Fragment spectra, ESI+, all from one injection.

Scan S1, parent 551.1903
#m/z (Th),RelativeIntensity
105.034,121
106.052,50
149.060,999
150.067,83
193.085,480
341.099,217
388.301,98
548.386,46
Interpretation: Ion C30H31O10+, likely [M+H]+ of C30H30O10; structure open. Likely class: Benzene and substituted derivatives. Estimated probability 0.94. RT = 6.1 min.
Possible structures for C30H30O10 [M+H]+ (probability): O=C(OCCOCCOC(=O)c1ccccc1C(=O)OCCOCCOC(=O)c1ccccc1)c1ccccc1 (in silico) (0.22); something else (0.78)
Annotated peaks: 341.099 C19H17O6+; 193.085 C11H13O3+; 149.060 C9H9O2+; 105.034 C7H5O+

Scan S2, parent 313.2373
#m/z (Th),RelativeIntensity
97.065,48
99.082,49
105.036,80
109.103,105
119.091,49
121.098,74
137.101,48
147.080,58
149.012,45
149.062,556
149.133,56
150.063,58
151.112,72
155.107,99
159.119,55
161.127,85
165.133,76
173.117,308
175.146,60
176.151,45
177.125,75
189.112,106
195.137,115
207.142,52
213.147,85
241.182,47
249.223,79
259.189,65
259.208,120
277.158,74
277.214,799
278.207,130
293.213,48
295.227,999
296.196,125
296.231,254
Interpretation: The ion is C18H33O4+. Estimated probability 1.00. RT = 4.2 min.
Annotated peaks: 295.227 C18H31O3+ loss of H2O; 277.214 C18H29O2+ loss of 2 H2O; 259.208 C18H27O+ loss of 3 H2O; 259.189 C14H27O4+ loss of C4H6; 249.223 C17H29O+ loss of CH2O2 + H2O; 241.182 C14H25O3+ loss of C4H8O; 213.147 C12H21O3+ loss of C6H12O; 195.137 C12H19O2+ loss of C6H14O2; 189.112 C9H17O4+ loss of C9H16; 173.117 C9H17O3+ loss of C9H16O; 159.119 C12H15+ loss of C6H18O4; 155.107 C9H15O2+ loss of C9H18O2; 151.112 C10H15O+ loss of C8H18O3; 149.133 C11H17+ loss of C7H16O4; 147.080 C10H11O+ loss of C8H22O3; 109.103 C8H13+; 99.082 C6H11O+; 97.065 C6H9O+

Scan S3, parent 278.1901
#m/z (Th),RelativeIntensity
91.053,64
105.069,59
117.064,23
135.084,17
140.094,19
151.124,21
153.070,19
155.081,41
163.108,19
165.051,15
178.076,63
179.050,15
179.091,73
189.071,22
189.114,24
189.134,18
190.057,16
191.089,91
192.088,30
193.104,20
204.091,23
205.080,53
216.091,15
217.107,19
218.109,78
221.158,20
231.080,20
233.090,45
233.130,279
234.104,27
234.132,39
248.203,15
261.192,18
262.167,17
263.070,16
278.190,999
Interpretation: The ion is C20H24N+. Estimated probability 0.99. RT = 4.1 min.
Annotated peaks: 278.190 precursor; 233.130 C18H17+ loss of C2H7N; 153.070 C12H9+ loss of C8H15N; 105.069 C8H9+ loss of C12H15N; 91.053 C7H7+ loss of C13H17N

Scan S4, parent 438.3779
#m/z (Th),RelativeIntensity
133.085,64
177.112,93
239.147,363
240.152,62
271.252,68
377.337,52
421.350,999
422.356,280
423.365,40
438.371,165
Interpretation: Ion C23H52NO6+, likely [M+NH4]+ of C23H48O6; structure open. Likely class: Organooxygen compounds. Estimated probability 0.93. RT = 6.9 min.
Possible structures for C23H48O6 [M+NH4]+ (probability): 2-[2-[2-[2-(2-tridecoxyethoxy)ethoxy]ethoxy]ethoxy]ethanol, CCCCCCCCCCCCCOCCOCCOCCOCCOCCO (0.37); CCCCCCCCCCC(C)COCCOCCOCCOCCOCCO (in silico) (0.03); something else (0.60)
Annotated peaks: 421.350 C23H49O6+ loss of NH3; 239.147 C10H23O6+ loss of C13H29N

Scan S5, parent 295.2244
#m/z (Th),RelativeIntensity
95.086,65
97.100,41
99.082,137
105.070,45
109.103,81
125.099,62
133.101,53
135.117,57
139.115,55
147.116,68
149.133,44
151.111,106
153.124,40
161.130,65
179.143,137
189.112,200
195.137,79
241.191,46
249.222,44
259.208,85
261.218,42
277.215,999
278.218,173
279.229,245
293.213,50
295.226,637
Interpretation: The ion is C18H31O3+. Likely class: Fatty Acyls. Estimated probability 0.98. RT = 5.3 min.
Annotated peaks: 295.226 precursor; 277.215 C18H29O2+ loss of H2O; 259.208 C18H27O+ loss of 2 H2O; 249.222 C17H29O+ loss of CH2O2; 195.137 C12H19O2+ loss of C6H12O; 179.143 C12H19O+ loss of C6H12O2; 151.111 C10H15O+ loss of C8H16O2; 149.133 C11H17+ loss of C7H14O3; 147.116 C11H15+ loss of C7H16O3; 135.117 C10H15+ loss of C8H16O3; 133.101 C10H13+ loss of C8H18O3; 109.103 C8H13+ loss of C10H18O3; 105.070 C8H9+ loss of C10H22O3; 99.082 C6H11O+ loss of C12H20O2; 97.100 C7H13+ loss of C11H18O3; 95.086 C7H11+

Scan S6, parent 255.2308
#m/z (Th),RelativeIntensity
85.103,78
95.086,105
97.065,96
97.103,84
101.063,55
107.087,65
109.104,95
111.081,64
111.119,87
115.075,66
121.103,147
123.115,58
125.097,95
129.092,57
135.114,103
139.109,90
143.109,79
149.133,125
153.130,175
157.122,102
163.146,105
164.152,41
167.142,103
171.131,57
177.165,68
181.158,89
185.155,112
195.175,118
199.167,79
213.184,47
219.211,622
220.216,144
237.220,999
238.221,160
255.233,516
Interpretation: The ion is C16H31O2+. Estimated probability 1.00. RT = 7.2 min.
Annotated peaks: 255.233 precursor; 237.220 C16H29O+ loss of H2O; 219.211 C16H27+ loss of 2 H2O; 213.184 C13H25O2+ loss of C3H6; 195.175 C13H23O+ loss of C3H8O; 185.155 C11H21O2+ loss of C5H10; 181.158 C12H21O+ loss of C4H10O; 177.165 C13H21+ loss of C3H10O2; 167.142 C11H19O+ loss of C5H12O; 157.122 C9H17O2+ loss of C7H14; 129.092 C7H13O2+ loss of C9H18; 125.097 C8H13O+ loss of C8H18O; 115.075 C6H11O2+ loss of C10H20; 111.081 C7H11O+ loss of C9H20O; 107.087 C8H11+ loss of C8H20O2; 97.065 C6H9O+ loss of C10H22O; 95.086 C7H11+ loss of C9H20O2

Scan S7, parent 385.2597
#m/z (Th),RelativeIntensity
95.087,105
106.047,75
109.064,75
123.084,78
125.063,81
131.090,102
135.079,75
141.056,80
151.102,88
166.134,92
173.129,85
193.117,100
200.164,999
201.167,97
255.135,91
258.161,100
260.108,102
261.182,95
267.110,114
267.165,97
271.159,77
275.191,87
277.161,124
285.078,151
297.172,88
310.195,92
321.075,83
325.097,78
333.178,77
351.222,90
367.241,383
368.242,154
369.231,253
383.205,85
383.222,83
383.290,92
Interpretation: No confident match or formula. RT = 4.3 min

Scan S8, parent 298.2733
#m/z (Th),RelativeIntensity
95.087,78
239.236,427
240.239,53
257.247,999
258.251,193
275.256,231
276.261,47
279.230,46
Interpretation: The ion is C18H36NO2+. Estimated probability 0.95. RT = 7.6 min.
Annotated peaks: 257.247 C16H33O2+ loss of C2H3N; 239.236 C16H31O+ loss of C2H5NO; 95.087 C7H11+

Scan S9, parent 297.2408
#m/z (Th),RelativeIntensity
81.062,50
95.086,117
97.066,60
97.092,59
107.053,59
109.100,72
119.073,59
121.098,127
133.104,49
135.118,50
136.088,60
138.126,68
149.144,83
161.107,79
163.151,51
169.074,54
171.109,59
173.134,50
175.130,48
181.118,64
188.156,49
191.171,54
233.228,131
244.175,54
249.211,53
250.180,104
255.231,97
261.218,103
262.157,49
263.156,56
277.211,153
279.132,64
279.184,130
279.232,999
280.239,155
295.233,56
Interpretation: The ion is C18H33O3+. Estimated probability 0.97. RT = 4.8 min.
Annotated peaks: 279.232 C18H31O2+ loss of H2O; 255.231 C16H31O2+ loss of C2H2O; 233.228 C17H29+ loss of CH2O2 + H2O; 135.118 C10H15+ loss of C8H18O3; 109.100 C8H13+ loss of C10H20O3; 97.066 C6H9O+; 95.086 C7H11+

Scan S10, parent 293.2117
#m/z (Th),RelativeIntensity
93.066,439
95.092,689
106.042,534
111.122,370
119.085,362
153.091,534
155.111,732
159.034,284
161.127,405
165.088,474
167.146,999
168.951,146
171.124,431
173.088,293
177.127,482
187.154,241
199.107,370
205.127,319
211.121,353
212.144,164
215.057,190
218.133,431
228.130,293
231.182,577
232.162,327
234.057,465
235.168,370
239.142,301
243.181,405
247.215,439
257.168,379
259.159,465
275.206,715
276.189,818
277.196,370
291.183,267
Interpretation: Not annotated. RT = 3.4 min

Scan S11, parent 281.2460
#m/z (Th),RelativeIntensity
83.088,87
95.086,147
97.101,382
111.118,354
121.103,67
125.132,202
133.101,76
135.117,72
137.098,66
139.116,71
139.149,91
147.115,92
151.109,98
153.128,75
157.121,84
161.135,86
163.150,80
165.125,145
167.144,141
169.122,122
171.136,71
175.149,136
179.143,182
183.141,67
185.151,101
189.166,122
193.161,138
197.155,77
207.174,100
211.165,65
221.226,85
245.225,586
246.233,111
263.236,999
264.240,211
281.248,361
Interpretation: The ion is C18H33O2+. Likely class: Fatty Acyls. Estimated probability 1.00. RT = 6.1 min.
Annotated peaks: 281.248 precursor; 263.236 C18H31O+ loss of H2O; 245.225 C18H29+ loss of 2 H2O; 221.226 C16H29+ loss of C2H4O2; 207.174 C14H23O+ loss of C4H10O; 197.155 C12H21O2+ loss of C6H12; 193.161 C13H21O+ loss of C5H12O; 179.143 C12H19O+ loss of C6H14O; 171.136 C10H19O2+ loss of C8H14; 169.122 C10H17O2+ loss of C8H16; 167.144 C11H19O+ loss of C7H14O; 163.150 C12H19+ loss of C6H14O2; 157.121 C9H17O2+ loss of C9H16; 153.128 C10H17O+ loss of C8H16O; 147.115 C11H15+ loss of C7H18O2; 139.149 C10H19+ loss of C8H14O2; 137.098 C9H13O+ loss of C9H20O; 135.117 C10H15+ loss of C8H18O2; 133.101 C10H13+ loss of C8H20O2; 125.132 C9H17+ loss of C9H16O2; 121.103 C9H13+ loss of C9H20O2; 111.118 C8H15+ loss of C10H18O2; 97.101 C7H13+ loss of C11H20O2; 95.086 C7H11+ loss of C11H22O2

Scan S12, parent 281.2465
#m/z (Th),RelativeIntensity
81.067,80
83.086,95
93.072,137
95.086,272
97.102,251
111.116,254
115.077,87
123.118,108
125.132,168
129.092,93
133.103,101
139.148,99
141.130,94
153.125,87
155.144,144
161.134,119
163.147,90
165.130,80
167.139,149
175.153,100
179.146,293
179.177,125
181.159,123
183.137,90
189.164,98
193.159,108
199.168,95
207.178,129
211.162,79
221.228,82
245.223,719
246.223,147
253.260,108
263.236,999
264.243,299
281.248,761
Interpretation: The ion is C18H33O2+. Likely class: Fatty Acyls. Estimated probability 1.00. RT = 6.7 min.
Annotated peaks: 281.248 precursor; 263.236 C18H31O+ loss of H2O; 221.228 C16H29+ loss of C2H4O2; 199.168 C12H23O2+ loss of C6H10; 193.159 C13H21O+ loss of C5H12O; 183.137 C11H19O2+ loss of C7H14; 181.159 C12H21O+ loss of C6H12O; 163.147 C12H19+ loss of C6H14O2; 155.144 C10H19O+ loss of C8H14O; 139.148 C10H19+ loss of C8H14O2; 133.103 C10H13+ loss of C8H20O2; 129.092 C7H13O2+ loss of C11H20; 125.132 C9H17+ loss of C9H16O2; 123.118 C9H15+ loss of C9H18O2; 111.116 C8H15+ loss of C10H18O2; 97.102 C7H13+ loss of C11H20O2; 95.086 C7H11+ loss of C11H22O2; 93.072 C7H9+ loss of C11H24O2; 83.086 C6H11+ loss of C12H22O2

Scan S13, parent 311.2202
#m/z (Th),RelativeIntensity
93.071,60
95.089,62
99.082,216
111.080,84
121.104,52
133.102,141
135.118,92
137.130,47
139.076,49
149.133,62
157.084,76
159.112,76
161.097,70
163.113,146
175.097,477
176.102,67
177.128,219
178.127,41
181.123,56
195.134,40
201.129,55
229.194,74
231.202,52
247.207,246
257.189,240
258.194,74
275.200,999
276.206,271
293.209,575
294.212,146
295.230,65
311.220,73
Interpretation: The ion is C18H31O4+. Likely class: Fatty Acyls. Estimated probability 1.00. RT = 4.9 min.
Annotated peaks: 311.220 precursor; 293.209 C18H29O3+ loss of H2O; 275.200 C18H27O2+ loss of 2 H2O; 257.189 C18H25O+ loss of 3 H2O; 247.207 C17H27O+ loss of CH2O2 + H2O; 229.194 C17H25+ loss of CH6O4; 181.123 C11H17O2+ loss of C7H14O2; 177.128 C12H17O+ loss of C6H14O3; 175.097 C8H15O4+ loss of C10H16; 163.113 C11H15O+ loss of C7H16O3; 161.097 C11H13O+ loss of C7H18O3; 157.084 C8H13O3+ loss of C10H18O; 149.133 C11H17+ loss of C7H14O4; 139.076 C8H11O2+ loss of C10H20O2; 135.118 C10H15+ loss of C8H16O4; 133.102 C10H13+ loss of C8H18O4; 111.080 C7H11O+; 93.071 C7H9+

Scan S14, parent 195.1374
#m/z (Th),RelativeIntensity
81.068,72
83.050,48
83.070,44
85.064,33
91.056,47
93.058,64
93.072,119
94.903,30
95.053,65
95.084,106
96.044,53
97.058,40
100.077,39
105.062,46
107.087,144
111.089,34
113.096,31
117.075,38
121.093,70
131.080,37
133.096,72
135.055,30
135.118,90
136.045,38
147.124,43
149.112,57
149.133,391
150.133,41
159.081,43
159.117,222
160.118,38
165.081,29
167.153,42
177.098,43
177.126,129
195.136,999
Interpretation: The ion is C12H19O2+. Estimated probability 0.99. RT = 5.4 min.
Possible structures for C12H18O2 [M+H]+ (probability): Cnidilide, CCCCC1OC(=O)C2C=CCCC12 (0.09); CC12CCCCC13OC(=O)CC3CC2 (0.04); 5,5-dimethyl-4-oxatricyclo[5.2.2.02,6]undecan-3-one, CC1(C)OC(=O)C2C3CCC(CC3)C21 (0.04); 8-oxatricyclo[5.3.3.01,7]tridecan-9-one, O=C1CC23CCCCCC2(CCC3)O1 (0.04); something else (0.79)
Annotated peaks: 195.136 precursor; 177.126 C12H17O+ loss of H2O; 159.117 C12H15+ loss of 2 H2O; 149.133 C11H17+ loss of CH2O2; 135.118 C10H15+ loss of C2H4O2; 113.096 C7H13O+ loss of C5H6O; 107.087 C8H11+ loss of C4H8O2; 95.084 C7H11+ loss of C5H8O2; 91.056 C7H7+ loss of C5H12O2; 85.064 C5H9O+ loss of C7H10O; 83.050 C5H7O+ loss of C7H12O

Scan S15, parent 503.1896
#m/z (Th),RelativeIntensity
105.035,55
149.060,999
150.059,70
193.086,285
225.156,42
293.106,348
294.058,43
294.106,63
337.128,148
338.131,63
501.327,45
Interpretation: Ion C26H31O10+, likely [M+H]+ of C26H30O10; structure open. Estimated probability 0.94. RT = 5.6 min.
Possible structures for C26H30O10 [M+H]+ (probability): O=C(CCC(=O)OCCOCCOC(=O)c1ccccc1)OCCOCCOC(=O)c1ccccc1 (in silico) (0.22); something else (0.78)
Annotated peaks: 337.128 C17H21O7+ loss of C9H10O3; 193.086 C11H13O3+; 149.060 C9H9O2+

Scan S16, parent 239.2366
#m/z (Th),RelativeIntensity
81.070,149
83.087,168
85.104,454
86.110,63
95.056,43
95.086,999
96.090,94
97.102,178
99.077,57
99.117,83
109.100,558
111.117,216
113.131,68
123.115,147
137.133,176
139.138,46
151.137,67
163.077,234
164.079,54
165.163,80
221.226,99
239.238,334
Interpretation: The ion is C16H31O+. Likely class: Fatty Acyls. Estimated probability 1.00. RT = 7.6 min.
Annotated peaks: 239.238 precursor; 221.226 C16H29+ loss of H2O; 165.163 C12H21+ loss of C4H10O; 137.133 C10H17+ loss of C6H14O; 113.131 C8H17+ loss of C8H14O; 111.117 C8H15+ loss of C8H16O; 109.100 C8H13+ loss of C8H18O; 99.117 C7H15+ loss of C9H16O; 97.102 C7H13+ loss of C9H18O; 95.086 C7H11+ loss of C9H20O; 83.087 C6H11+ loss of C10H20O; 81.070 C6H9+ loss of C10H22O

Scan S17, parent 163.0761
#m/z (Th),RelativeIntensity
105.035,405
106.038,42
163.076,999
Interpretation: The ion is C10H11O2+. May be an in-source fragment. Estimated probability 1.00. RT = 4.0 min.
Annotated peaks: 163.076 precursor; 105.035 C7H5O+ loss of C3H6O

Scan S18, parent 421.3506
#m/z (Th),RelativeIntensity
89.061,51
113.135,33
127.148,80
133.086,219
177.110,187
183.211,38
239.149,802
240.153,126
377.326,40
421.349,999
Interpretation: Ion C23H49O6+, likely [M+H]+ of C23H48O6; structure open. Estimated probability 0.95. RT = 6.7 min.
Possible structures for C23H48O6 [M+H]+ (probability): 2-[2-[2-[2-(2-tridecoxyethoxy)ethoxy]ethoxy]ethoxy]ethanol, CCCCCCCCCCCCCOCCOCCOCCOCCOCCO (0.16); CC(C)CCCCCCCCCCOCCOCCOCCOCCOCCO (0.04); something else (0.80)
Annotated peaks: 421.349 precursor; 377.326 C21H45O5+ loss of C2H4O; 239.149 C10H23O6+ loss of C13H26; 183.211 C13H27+; 127.148 C9H19+

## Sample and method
Species: Homo sapiens
Acquired on: maXis
Extract: 80% methanol
Method: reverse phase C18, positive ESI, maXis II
Clinical group: deceased
Treatment: decomposition of donor body outdoors
Material: skin swab
Title: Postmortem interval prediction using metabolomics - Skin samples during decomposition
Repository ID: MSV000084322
